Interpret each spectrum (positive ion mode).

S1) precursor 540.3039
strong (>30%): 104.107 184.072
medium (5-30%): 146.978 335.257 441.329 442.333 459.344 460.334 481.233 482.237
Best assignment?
Ion formula C26H48NNaO7P+; adduct and structure open. Class: Glycerophospholipids. (p = 0.99). Retention 331 s.
Peak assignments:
104.107 = C5H14NO+
481.233 = C23H39NaO7P+ (C3H9N lost)

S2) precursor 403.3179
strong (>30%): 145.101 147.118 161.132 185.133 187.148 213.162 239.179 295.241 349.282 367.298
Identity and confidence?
Ion formula C26H43O3+; adduct and structure open. Class: Steroids and steroid derivatives. (p = 1.00). Retention 348 s.
Peak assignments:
145.101 = C11H13+
161.132 = C12H17+
185.133 = C14H17+
187.148 = C14H19+
213.162 = C16H21+ (C10H22O3 lost)
367.298 = C26H39O+ (2 H2O lost)

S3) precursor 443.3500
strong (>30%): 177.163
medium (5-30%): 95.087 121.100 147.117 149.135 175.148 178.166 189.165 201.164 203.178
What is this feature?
Likely formula C29H46O3 ([M+H]+, ion C29H47O3+). Class: Prenol lipids. (p = 0.85). Retention 334 s.
Peak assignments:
121.100 = C9H13+
147.117 = C11H15+
175.148 = C13H19+
177.163 = C13H21+
189.165 = C14H21+
201.164 = C15H21+
203.178 = C15H23+

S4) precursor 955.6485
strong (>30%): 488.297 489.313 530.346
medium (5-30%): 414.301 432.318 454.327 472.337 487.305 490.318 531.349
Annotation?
Ion formula C54H92NaO12+; adduct and structure open. Class: Steroids and steroid derivatives. (p = 1.00). Retention 315 s.
Possible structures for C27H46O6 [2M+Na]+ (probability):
CC(CCC(O)C(C)C(=O)O)C1CCC2C3C(O)CC4CC(O)CCC4(C)C3CC(O)C12C, p=0.11
CC(CCC(O)C(C)C1C(O)CC2C3C(O)CC4CC(O)CCC4(C)C3CCC21C)C(=O)O, p=0.07
CC(CCC(O)C(C)C(=O)O)C1C(O)CC2C3C(O)CC4CC(O)CCC4(C)C3CCC21C, p=0.06
CC(CCC(O)C(C)C(=O)O)C1CCC2C3CC(O)C4CC(O)CCC4(C)C3CC(O)C12C, p=0.04
CC(CCC(O)C(C)C1CCC2C3C(O)CC4CC(O)CCC4(C)C3CC(O)C12C)C(=O)O, p=0.04
none of these, p=0.68

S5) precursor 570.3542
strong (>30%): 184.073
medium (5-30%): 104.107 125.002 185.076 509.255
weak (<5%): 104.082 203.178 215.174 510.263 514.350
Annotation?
Fragments are those of a lysophosphatidylcholine. Mass fits LPC 22:5, C30H52NO7P, as [M+H]+. Retention 357 s.
Peak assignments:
104.107 = C5H14NO+
184.073 = C5H15NO4P+
203.178 = C15H23+

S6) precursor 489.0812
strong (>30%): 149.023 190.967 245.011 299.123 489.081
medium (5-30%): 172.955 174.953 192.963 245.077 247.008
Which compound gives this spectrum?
Likely formula C23H24Cl2O6 ([M+Na]+, ion C23H24Cl2NaO6+). Class: Benzene and substituted derivatives. (p = 0.97). Retention 429 s.
Peak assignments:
149.023 = C8H5O3+
172.955 = C7H3Cl2O+
247.008 = C14H9Cl2+
299.123 = C16H20NaO4+ (C7H4Cl2O2 lost)
489.081 = C23H24Cl2NaO6+ (precursor)

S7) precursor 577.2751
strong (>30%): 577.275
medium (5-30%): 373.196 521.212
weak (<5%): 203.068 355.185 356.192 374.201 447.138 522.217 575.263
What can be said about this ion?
Likely formula C32H42O8 ([M+Na]+, ion C32H42NaO8+). (p = 0.93). Retention 460 s.
Peak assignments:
355.185 = C20H28NaO4+
447.138 = C24H24NaO7+ (C8H18O lost)
521.212 = C28H34NaO8+ (C4H8 lost)
577.275 = C32H42NaO8+ (precursor)

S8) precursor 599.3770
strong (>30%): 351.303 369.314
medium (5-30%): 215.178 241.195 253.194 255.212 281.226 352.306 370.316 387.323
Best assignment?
Likely formula C32H54O10 ([M+H]+, ion C32H55O10+). Class: Steroids and steroid derivatives. (p = 0.94). Retention 295 s.
Peak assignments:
215.178 = C16H23+
241.195 = C18H25+
253.194 = C19H25+
255.212 = C19H27+
281.226 = C21H29+
369.314 = C26H41O+
387.323 = C26H43O2+

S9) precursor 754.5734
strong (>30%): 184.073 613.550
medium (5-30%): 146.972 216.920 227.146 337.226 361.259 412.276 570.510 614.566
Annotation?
Best ion formula, uncertain: C43H81NO7P+. Class: Glycerophospholipids. (p = 0.76). Retention 488 s.
Peak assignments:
184.073 = C5H15NO4P+
614.566 = C37H77NO3P+ (C6H4O4 lost)

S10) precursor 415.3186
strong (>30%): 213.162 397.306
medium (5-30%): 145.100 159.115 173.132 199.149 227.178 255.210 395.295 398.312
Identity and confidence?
Level 2: trihydroxycholestanoic acid | C27H46O5 | [M+H-2H2O]+ | CC(CCCC(C)C1CCC2C3C(O)CC4CC(O)CCC4(C)C3CC(O)C12C)C(=O)O. Belongs to Steroids and steroid derivatives. Retention 345 s.
Peak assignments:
145.100 = C11H13+
173.132 = C13H17+
199.149 = C15H19+
213.162 = C16H21+
227.178 = C17H23+ (C10H20O3 lost)
255.210 = C19H27+ (C8H16O3 lost)

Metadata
Source given for the study: animalia
MS platform: maXis
Preparation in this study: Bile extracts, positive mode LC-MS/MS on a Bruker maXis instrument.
Material: bile
Method: positive mode LC-MS/MS, maXis
Title: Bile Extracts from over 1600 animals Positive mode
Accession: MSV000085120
